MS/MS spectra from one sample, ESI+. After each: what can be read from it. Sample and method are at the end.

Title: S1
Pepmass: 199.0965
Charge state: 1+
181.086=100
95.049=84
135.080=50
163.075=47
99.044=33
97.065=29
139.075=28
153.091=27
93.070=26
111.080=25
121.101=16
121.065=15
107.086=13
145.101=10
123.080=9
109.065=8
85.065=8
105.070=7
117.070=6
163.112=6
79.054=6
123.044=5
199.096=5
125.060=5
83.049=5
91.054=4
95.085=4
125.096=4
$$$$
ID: Composition C10H15O4+; not identified further. RT 4.0 min.
Assigned peaks: 79.054 C6H7+ | 83.049 C5H7O+ | 85.065 C5H9O+ | 91.054 C7H7+ | 93.070 C7H9+ | 95.049 C6H7O+ | 95.085 C7H11+ | 97.065 C6H9O+ | 99.044 C5H7O2+ | 105.070 C8H9+ loss of C2H6O4 | 107.086 C8H11+ loss of C2H4O4 | 109.065 C7H9O+ loss of C3H6O3 | 111.080 C7H11O+ loss of C3H4O3 | 117.070 C9H9+ loss of CH6O4 | 121.065 C8H9O+ loss of C2H6O3 | 123.044 C7H7O2+ loss of C3H8O2 | 125.060 C7H9O2+ loss of C3H6O2 | 139.075 C8H11O2+ loss of C2H4O2 | 153.091 C9H13O2+ loss of CH2O2 | 163.075 C10H11O2+ loss of 2 H2O | 181.086 C10H13O3+ loss of H2O | 199.096 C10H15O4+ precursor

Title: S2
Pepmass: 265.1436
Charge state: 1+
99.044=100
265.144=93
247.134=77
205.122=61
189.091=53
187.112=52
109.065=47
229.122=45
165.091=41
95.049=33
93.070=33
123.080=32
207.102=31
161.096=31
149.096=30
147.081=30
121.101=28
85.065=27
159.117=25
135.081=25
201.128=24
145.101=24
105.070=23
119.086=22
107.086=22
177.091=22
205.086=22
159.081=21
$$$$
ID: Composition C15H21O4+; not identified further. RT 4.0 min.
Assigned peaks: 85.065 C5H9O+ | 93.070 C7H9+ | 95.049 C6H7O+ | 99.044 C5H7O2+ | 105.070 C8H9+ | 107.086 C8H11+ | 109.065 C7H9O+ | 119.086 C9H11+ | 145.101 C11H13+ | 147.081 C10H11O+ | 159.081 C11H11O+ | 159.117 C12H15+ | 161.096 C11H13O+ | 165.091 C10H13O2+ | 177.091 C11H13O2+ loss of C4H8O2 | 187.112 C13H15O+ loss of C2H6O3 | 189.091 C12H13O2+ loss of C3H8O2 | 201.128 C14H17O+ loss of CH2O2 + H2O | 205.086 C12H13O3+ loss of C3H8O | 205.122 C13H17O2+ loss of C2H4O2 | 207.102 C12H15O3+ loss of C3H6O | 229.122 C15H17O2+ loss of 2 H2O | 247.134 C15H19O3+ loss of H2O | 265.144 C15H21O4+ precursor

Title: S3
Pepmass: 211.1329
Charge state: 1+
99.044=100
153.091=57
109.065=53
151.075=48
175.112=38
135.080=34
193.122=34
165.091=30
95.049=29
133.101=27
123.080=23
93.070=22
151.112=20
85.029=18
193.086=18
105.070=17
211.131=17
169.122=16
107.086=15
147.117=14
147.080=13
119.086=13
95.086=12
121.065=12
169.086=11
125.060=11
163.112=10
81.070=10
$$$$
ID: Composition C12H19O3+; not identified further. RT 4.0 min.
Assigned peaks: 81.070 C6H9+ | 85.029 C4H5O2+ | 93.070 C7H9+ | 95.049 C6H7O+ | 95.086 C7H11+ | 99.044 C5H7O2+ | 105.070 C8H9+ | 107.086 C8H11+ | 109.065 C7H9O+ | 119.086 C9H11+ loss of C3H8O3 | 121.065 C8H9O+ loss of C4H10O2 | 125.060 C7H9O2+ loss of C5H10O | 133.101 C10H13+ loss of C2H6O3 | 147.080 C10H11O+ loss of C2H8O2 | 147.117 C11H15+ loss of CH2O2 + H2O | 151.075 C9H11O2+ loss of C3H8O | 151.112 C10H15O+ loss of C2H4O2 | 153.091 C9H13O2+ loss of C3H6O | 163.112 C11H15O+ loss of CH4O2 | 165.091 C10H13O2+ loss of C2H6O | 169.086 C9H13O3+ loss of C3H6 | 169.122 C10H17O2+ loss of C2H2O | 175.112 C12H15O+ loss of 2 H2O | 193.122 C12H17O2+ loss of H2O | 211.131 C12H19O3+ precursor

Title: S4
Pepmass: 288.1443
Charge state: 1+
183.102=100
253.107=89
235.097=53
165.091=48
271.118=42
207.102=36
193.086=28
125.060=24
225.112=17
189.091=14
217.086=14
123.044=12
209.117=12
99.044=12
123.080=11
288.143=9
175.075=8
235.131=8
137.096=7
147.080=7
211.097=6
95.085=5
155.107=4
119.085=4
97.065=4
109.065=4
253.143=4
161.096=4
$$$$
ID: C13H22NO6+; most likely C13H18O6 as [M+NH4]+. No structure assigned. RT 4.0 min.
Assigned peaks: 95.085 C7H11+ | 97.065 C6H9O+ | 99.044 C5H7O2+ | 109.065 C7H9O+ | 119.085 C9H11+ | 123.044 C7H7O2+ | 125.060 C7H9O2+ | 137.096 C9H13O+ | 147.080 C10H11O+ | 155.107 C9H15O2+ | 165.091 C10H13O2+ | 175.075 C11H11O2+ | 183.102 C10H15O3+ | 189.091 C12H13O2+ loss of CH9NO4 | 193.086 C11H13O3+ loss of C2H9NO3 | 207.102 C12H15O3+ loss of CH7NO3 | 209.117 C12H17O3+ loss of CH5NO3 | 211.097 C11H15O4+ loss of C2H7NO2 | 217.086 C13H13O3+ loss of H9NO3 | 225.112 C12H17O4+ loss of CH5NO2 | 235.097 C13H15O4+ loss of 2 H2O + NH3 | 253.107 C13H17O5+ loss of H2O + NH3 | 271.118 C13H19O6+ loss of NH3 | 288.143 C13H22NO6+ precursor

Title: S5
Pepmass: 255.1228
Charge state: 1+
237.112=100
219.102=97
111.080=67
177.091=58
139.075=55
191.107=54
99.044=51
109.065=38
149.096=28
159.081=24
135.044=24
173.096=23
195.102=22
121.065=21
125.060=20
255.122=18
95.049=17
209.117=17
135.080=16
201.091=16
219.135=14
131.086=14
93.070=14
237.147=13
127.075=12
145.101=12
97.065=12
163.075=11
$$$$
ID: Composition C13H19O5+; not identified further. RT 4.0 min.
Assigned peaks: 93.070 C7H9+ | 95.049 C6H7O+ | 97.065 C6H9O+ | 99.044 C5H7O2+ | 109.065 C7H9O+ | 111.080 C7H11O+ | 121.065 C8H9O+ | 125.060 C7H9O2+ | 127.075 C7H11O2+ | 131.086 C10H11+ | 135.044 C8H7O2+ | 139.075 C8H11O2+ | 145.101 C11H13+ | 159.081 C11H11O+ loss of C2H8O4 | 163.075 C10H11O2+ loss of C3H8O3 | 173.096 C12H13O+ loss of CH6O4 | 177.091 C11H13O2+ loss of C2H6O3 | 191.107 C12H15O2+ loss of CH2O2 + H2O | 195.102 C11H15O3+ loss of C2H4O2 | 201.091 C13H13O2+ loss of 3 H2O | 209.117 C12H17O3+ loss of CH2O2 | 219.102 C13H15O3+ loss of 2 H2O | 237.112 C13H17O4+ loss of H2O | 255.122 C13H19O5+ precursor

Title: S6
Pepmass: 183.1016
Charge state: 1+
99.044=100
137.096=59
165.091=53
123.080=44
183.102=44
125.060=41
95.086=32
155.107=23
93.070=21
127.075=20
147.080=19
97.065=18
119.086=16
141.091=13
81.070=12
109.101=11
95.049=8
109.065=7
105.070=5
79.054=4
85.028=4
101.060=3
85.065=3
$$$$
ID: Composition C10H15O3+; not identified further. RT 4.0 min.
Assigned peaks: 79.054 C6H7+ | 81.070 C6H9+ | 93.070 C7H9+ loss of C3H6O3 | 95.049 C6H7O+ loss of C4H8O2 | 95.086 C7H11+ loss of C3H4O3 | 97.065 C6H9O+ loss of C4H6O2 | 99.044 C5H7O2+ loss of C5H8O | 105.070 C8H9+ loss of C2H6O3 | 109.065 C7H9O+ loss of C3H6O2 | 109.101 C8H13+ loss of C2H2O3 | 119.086 C9H11+ loss of CH2O2 + H2O | 125.060 C7H9O2+ loss of C3H6O | 127.075 C7H11O2+ loss of C3H4O | 137.096 C9H13O+ loss of CH2O2 | 141.091 C8H13O2+ loss of C2H2O | 147.080 C10H11O+ loss of 2 H2O | 155.107 C9H15O2+ loss of CO | 165.091 C10H13O2+ loss of H2O | 183.102 C10H15O3+ precursor

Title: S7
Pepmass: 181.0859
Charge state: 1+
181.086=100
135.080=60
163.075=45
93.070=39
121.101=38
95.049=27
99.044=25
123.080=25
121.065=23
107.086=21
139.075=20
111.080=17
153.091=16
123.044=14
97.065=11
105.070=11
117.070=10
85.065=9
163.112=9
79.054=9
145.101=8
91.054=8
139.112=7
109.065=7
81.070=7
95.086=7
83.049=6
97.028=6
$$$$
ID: Composition C10H13O3+; not identified further. RT 4.0 min.
Assigned peaks: 79.054 C6H7+ | 81.070 C6H9+ | 83.049 C5H7O+ loss of C5H6O2 | 85.065 C5H9O+ loss of C5H4O2 | 91.054 C7H7+ loss of C3H6O3 | 93.070 C7H9+ loss of C3H4O3 | 95.049 C6H7O+ loss of C4H6O2 | 95.086 C7H11+ loss of C3H2O3 | 97.028 C5H5O2+ loss of C5H8O | 97.065 C6H9O+ loss of C4H4O2 | 99.044 C5H7O2+ loss of C5H6O | 105.070 C8H9+ loss of C2H4O3 | 107.086 C8H11+ loss of C2H2O3 | 109.065 C7H9O+ loss of C3H4O2 | 111.080 C7H11O+ loss of C3H2O2 | 117.070 C9H9+ loss of CH2O2 + H2O | 121.065 C8H9O+ loss of C2H4O2 | 123.044 C7H7O2+ loss of C3H6O | 139.075 C8H11O2+ loss of C2H2O | 153.091 C9H13O2+ loss of CO | 163.075 C10H11O2+ loss of H2O | 181.086 C10H13O3+ precursor

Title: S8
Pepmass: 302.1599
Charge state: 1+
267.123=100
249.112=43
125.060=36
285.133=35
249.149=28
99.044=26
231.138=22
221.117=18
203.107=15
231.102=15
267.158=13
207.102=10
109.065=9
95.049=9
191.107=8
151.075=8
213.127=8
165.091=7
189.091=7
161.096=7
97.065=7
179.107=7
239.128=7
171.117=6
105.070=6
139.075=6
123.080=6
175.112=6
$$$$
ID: C14H24NO6+; most likely C14H20O6 as [M+NH4]+. No structure assigned. RT 4.0 min.
Assigned peaks: 95.049 C6H7O+ | 97.065 C6H9O+ | 99.044 C5H7O2+ | 105.070 C8H9+ | 109.065 C7H9O+ | 125.060 C7H9O2+ | 139.075 C8H11O2+ | 151.075 C9H11O2+ | 161.096 C11H13O+ | 165.091 C10H13O2+ | 171.117 C13H15+ | 175.112 C12H15O+ | 179.107 C11H15O2+ | 189.091 C12H13O2+ | 191.107 C12H15O2+ | 203.107 C13H15O2+ loss of CH9NO4 | 207.102 C12H15O3+ loss of C2H9NO3 | 221.117 C13H17O3+ loss of CH7NO3 | 231.102 C14H15O3+ loss of H9NO3 | 239.128 C13H19O4+ loss of CH5NO2 | 249.112 C14H17O4+ loss of 2 H2O + NH3 | 267.123 C14H19O5+ loss of H2O + NH3 | 285.133 C14H21O6+ loss of NH3

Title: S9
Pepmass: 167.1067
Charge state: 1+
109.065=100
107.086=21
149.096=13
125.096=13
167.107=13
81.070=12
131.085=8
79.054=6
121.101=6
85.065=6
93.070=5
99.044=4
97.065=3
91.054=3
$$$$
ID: Composition C10H15O2+; not identified further. RT 4.0 min.
Assigned peaks: 79.054 C6H7+ loss of C4H8O2 | 81.070 C6H9+ loss of C4H6O2 | 85.065 C5H9O+ loss of C5H6O | 93.070 C7H9+ loss of C3H6O2 | 107.086 C8H11+ loss of C2H4O2 | 109.065 C7H9O+ loss of C3H6O | 125.096 C8H13O+ loss of C2H2O | 131.085 C10H11+ loss of 2 H2O | 167.107 C10H15O2+ precursor

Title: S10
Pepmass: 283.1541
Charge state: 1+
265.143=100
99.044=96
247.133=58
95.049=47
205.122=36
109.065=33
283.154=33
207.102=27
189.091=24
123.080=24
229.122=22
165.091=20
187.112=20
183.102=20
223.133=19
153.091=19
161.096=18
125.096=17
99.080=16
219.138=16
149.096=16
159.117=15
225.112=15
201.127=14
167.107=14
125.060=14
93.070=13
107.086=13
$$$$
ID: Composition C15H23O5+; not identified further. RT 4.0 min.
Assigned peaks: 93.070 C7H9+ | 95.049 C6H7O+ | 99.044 C5H7O2+ | 99.080 C6H11O+ | 107.086 C8H11+ | 109.065 C7H9O+ | 125.060 C7H9O2+ | 125.096 C8H13O+ | 153.091 C9H13O2+ | 159.117 C12H15+ | 161.096 C11H13O+ | 165.091 C10H13O2+ | 167.107 C10H15O2+ | 183.102 C10H15O3+ | 187.112 C13H15O+ loss of C2H8O4 | 189.091 C12H13O2+ loss of C3H10O3 | 201.127 C14H17O+ loss of CH6O4 | 205.122 C13H17O2+ loss of C2H6O3 | 207.102 C12H15O3+ loss of C3H8O2 | 219.138 C14H19O2+ loss of CH2O2 + H2O | 223.133 C13H19O3+ loss of C2H4O2 | 225.112 C12H17O4+ loss of C3H6O | 229.122 C15H17O2+ loss of 3 H2O | 247.133 C15H19O3+ loss of 2 H2O | 265.143 C15H21O4+ loss of H2O | 283.154 C15H23O5+ precursor

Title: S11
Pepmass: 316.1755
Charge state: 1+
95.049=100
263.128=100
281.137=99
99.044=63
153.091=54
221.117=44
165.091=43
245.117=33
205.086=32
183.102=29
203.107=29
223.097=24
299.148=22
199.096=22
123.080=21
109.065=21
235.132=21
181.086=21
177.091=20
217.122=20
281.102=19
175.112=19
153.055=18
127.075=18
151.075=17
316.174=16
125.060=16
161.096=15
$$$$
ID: C15H26NO6+; most likely C15H22O6 as [M+NH4]+. No structure assigned. RT 4.0 min.
Assigned peaks: 95.049 C6H7O+ | 99.044 C5H7O2+ | 109.065 C7H9O+ | 125.060 C7H9O2+ | 127.075 C7H11O2+ | 151.075 C9H11O2+ | 153.055 C8H9O3+ | 153.091 C9H13O2+ | 161.096 C11H13O+ | 165.091 C10H13O2+ | 175.112 C12H15O+ | 181.086 C10H13O3+ | 183.102 C10H15O3+ | 199.096 C10H15O4+ | 203.107 C13H15O2+ | 205.086 C12H13O3+ | 217.122 C14H17O2+ loss of CH9NO4 | 221.117 C13H17O3+ loss of C2H9NO3 | 223.097 C12H15O4+ loss of C3H11NO2 | 235.132 C14H19O3+ loss of CH7NO3 | 245.117 C15H17O3+ loss of H9NO3 | 263.128 C15H19O4+ loss of 2 H2O + NH3 | 316.174 C15H26NO6+ precursor

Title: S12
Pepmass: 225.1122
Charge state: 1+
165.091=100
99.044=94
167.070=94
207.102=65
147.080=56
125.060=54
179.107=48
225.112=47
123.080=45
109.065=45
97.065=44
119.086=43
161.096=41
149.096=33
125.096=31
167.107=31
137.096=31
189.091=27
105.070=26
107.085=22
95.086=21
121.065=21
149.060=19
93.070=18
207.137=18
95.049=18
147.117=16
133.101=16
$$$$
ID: Composition C12H17O4+; not identified further. RT 4.0 min.
Assigned peaks: 93.070 C7H9+ | 95.049 C6H7O+ | 95.086 C7H11+ | 97.065 C6H9O+ | 99.044 C5H7O2+ | 105.070 C8H9+ | 107.085 C8H11+ | 109.065 C7H9O+ | 119.086 C9H11+ | 121.065 C8H9O+ | 125.060 C7H9O2+ | 125.096 C8H13O+ | 133.101 C10H13+ loss of C2H4O4 | 137.096 C9H13O+ loss of C3H4O3 | 147.080 C10H11O+ loss of C2H6O3 | 147.117 C11H15+ loss of CH2O4 | 149.060 C9H9O2+ loss of C3H8O2 | 161.096 C11H13O+ loss of CH2O2 + H2O | 165.091 C10H13O2+ loss of C2H4O2 | 167.070 C9H11O3+ loss of C3H6O | 167.107 C10H15O2+ loss of C2H2O2 | 179.107 C11H15O2+ loss of CH2O2 | 189.091 C12H13O2+ loss of 2 H2O | 207.102 C12H15O3+ loss of H2O | 225.112 C12H17O4+ precursor

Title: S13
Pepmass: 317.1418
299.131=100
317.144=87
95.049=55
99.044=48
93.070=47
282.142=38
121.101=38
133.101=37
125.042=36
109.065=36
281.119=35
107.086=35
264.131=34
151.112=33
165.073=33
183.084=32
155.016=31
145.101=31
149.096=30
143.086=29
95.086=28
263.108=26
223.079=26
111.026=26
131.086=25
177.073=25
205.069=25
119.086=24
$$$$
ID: Not annotated. RT 4.0 min.

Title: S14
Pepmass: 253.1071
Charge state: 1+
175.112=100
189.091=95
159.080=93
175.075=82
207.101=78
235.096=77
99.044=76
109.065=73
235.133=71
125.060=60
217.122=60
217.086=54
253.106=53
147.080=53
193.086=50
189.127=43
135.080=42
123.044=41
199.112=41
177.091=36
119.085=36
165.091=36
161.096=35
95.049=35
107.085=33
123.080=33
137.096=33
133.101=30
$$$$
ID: Composition C13H17O5+; not identified further. RT 4.0 min.
Assigned peaks: 95.049 C6H7O+ | 99.044 C5H7O2+ | 107.085 C8H11+ | 109.065 C7H9O+ | 119.085 C9H11+ | 123.044 C7H7O2+ | 125.060 C7H9O2+ | 133.101 C10H13+ | 137.096 C9H13O+ | 147.080 C10H11O+ | 159.080 C11H11O+ loss of C2H6O4 | 161.096 C11H13O+ loss of C2H4O4 | 165.091 C10H13O2+ loss of C3H4O3 | 175.075 C11H11O2+ loss of C2H6O3 | 175.112 C12H15O+ loss of CH2O4 | 177.091 C11H13O2+ loss of C2H4O3 | 189.091 C12H13O2+ loss of CH2O2 + H2O | 193.086 C11H13O3+ loss of C2H4O2 | 207.101 C12H15O3+ loss of CH2O2 | 217.086 C13H13O3+ loss of 2 H2O | 235.096 C13H15O4+ loss of H2O | 253.106 C13H17O5+ precursor

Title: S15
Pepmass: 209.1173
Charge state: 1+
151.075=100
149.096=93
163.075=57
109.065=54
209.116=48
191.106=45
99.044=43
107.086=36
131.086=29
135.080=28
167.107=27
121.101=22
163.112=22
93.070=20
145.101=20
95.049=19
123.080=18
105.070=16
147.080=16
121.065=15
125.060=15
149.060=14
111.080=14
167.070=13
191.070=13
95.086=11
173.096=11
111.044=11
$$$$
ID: Composition C12H17O3+; not identified further. RT 4.0 min.
Assigned peaks: 93.070 C7H9+ | 95.049 C6H7O+ | 95.086 C7H11+ | 99.044 C5H7O2+ | 105.070 C8H9+ | 107.086 C8H11+ | 109.065 C7H9O+ | 111.044 C6H7O2+ loss of C6H10O | 111.080 C7H11O+ loss of C5H6O2 | 121.065 C8H9O+ loss of C4H8O2 | 125.060 C7H9O2+ loss of C5H8O | 131.086 C10H11+ loss of C2H6O3 | 145.101 C11H13+ loss of CH2O2 + H2O | 147.080 C10H11O+ loss of C2H6O2 | 149.060 C9H9O2+ loss of C3H8O | 151.075 C9H11O2+ loss of C3H6O | 163.075 C10H11O2+ loss of C2H6O | 163.112 C11H15O+ loss of CH2O2 | 167.070 C9H11O3+ loss of C3H6 | 167.107 C10H15O2+ loss of C2H2O | 173.096 C12H13O+ loss of 2 H2O | 191.106 C12H15O2+ loss of H2O | 209.116 C12H17O3+ precursor

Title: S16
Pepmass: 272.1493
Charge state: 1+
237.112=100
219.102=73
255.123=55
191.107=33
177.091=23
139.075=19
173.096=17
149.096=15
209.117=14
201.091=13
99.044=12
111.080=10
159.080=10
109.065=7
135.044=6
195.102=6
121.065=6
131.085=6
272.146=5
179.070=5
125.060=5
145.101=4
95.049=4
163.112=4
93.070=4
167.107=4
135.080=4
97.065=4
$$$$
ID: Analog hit: a known compound | C=C1C(=O)OC2C1CCC(C)C1(CCC(=O)O1)C2(C)O | [M+NH4]+ | delta -26.0157 | -C2H2. So [M+NH4]+ of C13H18O5. The link is tentative. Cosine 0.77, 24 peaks. RT 4.1 min.
Assigned peaks: 93.070 C7H9+ | 99.044 C5H7O2+ | 121.065 C8H9O+ | 125.060 C7H9O2+ | 131.085 C10H11+ | 135.044 C8H7O2+ | 139.075 C8H11O2+ | 145.101 C11H13+ | 159.080 C11H11O+ | 163.112 C11H15O+ | 173.096 C12H13O+ loss of CH9NO4 | 177.091 C11H13O2+ loss of C2H9NO3 | 191.107 C12H15O2+ loss of CH7NO3 | 195.102 C11H15O3+ loss of C2H7NO2 | 201.091 C13H13O2+ loss of H9NO3 | 209.117 C12H17O3+ loss of CH5NO2 | 219.102 C13H15O3+ loss of 2 H2O + NH3 | 237.112 C13H17O4+ loss of H2O + NH3 | 255.123 C13H19O5+ loss of NH3 | 272.146 C13H22NO5+ precursor

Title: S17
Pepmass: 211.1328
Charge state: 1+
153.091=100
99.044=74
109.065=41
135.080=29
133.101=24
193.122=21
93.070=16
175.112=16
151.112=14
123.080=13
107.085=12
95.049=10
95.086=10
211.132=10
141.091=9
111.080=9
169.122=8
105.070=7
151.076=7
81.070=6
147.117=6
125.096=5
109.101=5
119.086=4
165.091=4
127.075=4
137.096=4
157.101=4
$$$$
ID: Composition C12H19O3+; not identified further. RT 4.1 min.
Assigned peaks: 81.070 C6H9+ | 93.070 C7H9+ | 95.049 C6H7O+ | 95.086 C7H11+ | 99.044 C5H7O2+ | 105.070 C8H9+ | 107.085 C8H11+ | 109.065 C7H9O+ | 109.101 C8H13+ | 111.080 C7H11O+ | 119.086 C9H11+ loss of C3H8O3 | 125.096 C8H13O+ loss of C4H6O2 | 127.075 C7H11O2+ loss of C5H8O | 133.101 C10H13+ loss of C2H6O3 | 137.096 C9H13O+ loss of C3H6O2 | 141.091 C8H13O2+ loss of C4H6O | 147.117 C11H15+ loss of CH2O2 + H2O | 151.076 C9H11O2+ loss of C3H8O | 151.112 C10H15O+ loss of C2H4O2 | 153.091 C9H13O2+ loss of C3H6O | 165.091 C10H13O2+ loss of C2H6O | 169.122 C10H17O2+ loss of C2H2O | 175.112 C12H15O+ loss of 2 H2O | 193.122 C12H17O2+ loss of H2O | 211.132 C12H19O3+ precursor

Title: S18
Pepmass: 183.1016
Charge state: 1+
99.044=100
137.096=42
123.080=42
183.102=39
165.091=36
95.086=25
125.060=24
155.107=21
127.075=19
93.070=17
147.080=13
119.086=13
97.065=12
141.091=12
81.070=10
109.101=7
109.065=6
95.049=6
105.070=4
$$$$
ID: Composition C10H15O3+; not identified further. RT 4.1 min.
Assigned peaks: 81.070 C6H9+ | 93.070 C7H9+ loss of C3H6O3 | 95.049 C6H7O+ loss of C4H8O2 | 95.086 C7H11+ loss of C3H4O3 | 97.065 C6H9O+ loss of C4H6O2 | 99.044 C5H7O2+ loss of C5H8O | 109.065 C7H9O+ loss of C3H6O2 | 109.101 C8H13+ loss of C2H2O3 | 119.086 C9H11+ loss of CH2O2 + H2O | 125.060 C7H9O2+ loss of C3H6O | 127.075 C7H11O2+ loss of C3H4O | 137.096 C9H13O+ loss of CH2O2 | 141.091 C8H13O2+ loss of C2H2O | 147.080 C10H11O+ loss of 2 H2O | 155.107 C9H15O2+ loss of CO | 165.091 C10H13O2+ loss of H2O | 183.102 C10H15O3+ precursor

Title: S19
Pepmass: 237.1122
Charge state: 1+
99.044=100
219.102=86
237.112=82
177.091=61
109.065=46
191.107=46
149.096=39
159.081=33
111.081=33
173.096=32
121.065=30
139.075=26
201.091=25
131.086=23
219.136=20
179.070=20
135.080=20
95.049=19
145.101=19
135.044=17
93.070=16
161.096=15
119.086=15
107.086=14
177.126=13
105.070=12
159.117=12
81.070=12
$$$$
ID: Composition C13H17O4+; not identified further. RT 4.1 min.
Assigned peaks: 81.070 C6H9+ | 93.070 C7H9+ | 95.049 C6H7O+ | 99.044 C5H7O2+ | 105.070 C8H9+ | 107.086 C8H11+ | 109.065 C7H9O+ | 111.081 C7H11O+ | 119.086 C9H11+ | 121.065 C8H9O+ | 131.086 C10H11+ | 135.044 C8H7O2+ | 139.075 C8H11O2+ loss of C5H6O2 | 145.101 C11H13+ loss of C2H4O4 | 159.081 C11H11O+ loss of C2H6O3 | 159.117 C12H15+ loss of CH2O4 | 161.096 C11H13O+ loss of C2H4O3 | 173.096 C12H13O+ loss of CH2O2 + H2O | 177.091 C11H13O2+ loss of C2H4O2 | 179.070 C10H11O3+ loss of C3H6O | 191.107 C12H15O2+ loss of CH2O2 | 201.091 C13H13O2+ loss of 2 H2O | 219.102 C13H15O3+ loss of H2O | 237.112 C13H17O4+ precursor

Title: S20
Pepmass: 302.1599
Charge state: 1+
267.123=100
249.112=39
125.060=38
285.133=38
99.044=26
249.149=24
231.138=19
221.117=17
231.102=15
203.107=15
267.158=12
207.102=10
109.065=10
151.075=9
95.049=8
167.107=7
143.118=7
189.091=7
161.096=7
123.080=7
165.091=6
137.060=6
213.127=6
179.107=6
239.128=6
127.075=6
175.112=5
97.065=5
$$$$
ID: C14H24NO6+; most likely C14H20O6 as [M+NH4]+. No structure assigned. RT 4.1 min.
Assigned peaks: 95.049 C6H7O+ | 97.065 C6H9O+ | 99.044 C5H7O2+ | 109.065 C7H9O+ | 125.060 C7H9O2+ | 127.075 C7H11O2+ | 137.060 C8H9O2+ | 151.075 C9H11O2+ | 161.096 C11H13O+ | 165.091 C10H13O2+ | 167.107 C10H15O2+ | 175.112 C12H15O+ | 179.107 C11H15O2+ | 189.091 C12H13O2+ | 203.107 C13H15O2+ loss of CH9NO4 | 207.102 C12H15O3+ loss of C2H9NO3 | 221.117 C13H17O3+ loss of CH7NO3 | 231.102 C14H15O3+ loss of H9NO3 | 239.128 C13H19O4+ loss of CH5NO2 | 249.112 C14H17O4+ loss of 2 H2O + NH3 | 267.123 C14H19O5+ loss of H2O + NH3 | 285.133 C14H21O6+ loss of NH3

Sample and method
Source given for the study: environmental samples
MS platform: Q Exactive
Study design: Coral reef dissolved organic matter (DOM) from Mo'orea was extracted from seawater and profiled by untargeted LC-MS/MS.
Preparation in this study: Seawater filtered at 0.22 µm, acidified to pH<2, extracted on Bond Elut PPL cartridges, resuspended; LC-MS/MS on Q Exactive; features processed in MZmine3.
Method: Q Exactive LC-MS/MS, PPL extract
Setting: coral reef, Mo'orea
Material: seawater DOM (PPL extract)
Data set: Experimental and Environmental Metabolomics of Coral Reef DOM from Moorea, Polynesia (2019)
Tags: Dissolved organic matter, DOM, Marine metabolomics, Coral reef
